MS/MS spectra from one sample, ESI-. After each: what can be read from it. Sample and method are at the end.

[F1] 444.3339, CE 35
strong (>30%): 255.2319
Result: The ion is C24H46NO6-. Eluted at 599 s.
Peak assignments: 255.2319 C16H31O2-

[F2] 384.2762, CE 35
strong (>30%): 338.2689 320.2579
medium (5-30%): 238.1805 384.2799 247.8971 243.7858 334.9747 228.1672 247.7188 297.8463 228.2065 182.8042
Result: The ion is C21H38NO5-. Eluted at 604 s.
Peak assignments: 338.2689 C20H36NO3- (loss of CH2O2); 320.2579 C20H34NO2- (loss of CH2O2 + H2O); 238.1805 C14H24NO2-

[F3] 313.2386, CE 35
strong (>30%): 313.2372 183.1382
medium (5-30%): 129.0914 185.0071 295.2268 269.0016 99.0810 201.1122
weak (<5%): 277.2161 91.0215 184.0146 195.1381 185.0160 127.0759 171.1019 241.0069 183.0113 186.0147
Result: The ion is C18H33O4-. Likely class: Fatty Acyls. Eluted at 601 s.
Peak assignments: 313.2372 precursor; 295.2268 C18H31O3- (loss of H2O); 277.2161 C18H29O2- (loss of 2 H2O); 201.1122 C10H17O4-; 195.1381 C12H19O2-; 183.1382 C11H19O2-; 171.1019 C9H15O3-; 129.0914 C7H13O2-; 127.0759 C7H11O2-; 99.0810 C6H11O-

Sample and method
Species: Homo sapiens
Mass spectrometer: Thermo Fusion Tribrid Orbitrap
Material: colon biopsy
Clinical group: ulcerative colitis
Treatment: before FMT-AID
This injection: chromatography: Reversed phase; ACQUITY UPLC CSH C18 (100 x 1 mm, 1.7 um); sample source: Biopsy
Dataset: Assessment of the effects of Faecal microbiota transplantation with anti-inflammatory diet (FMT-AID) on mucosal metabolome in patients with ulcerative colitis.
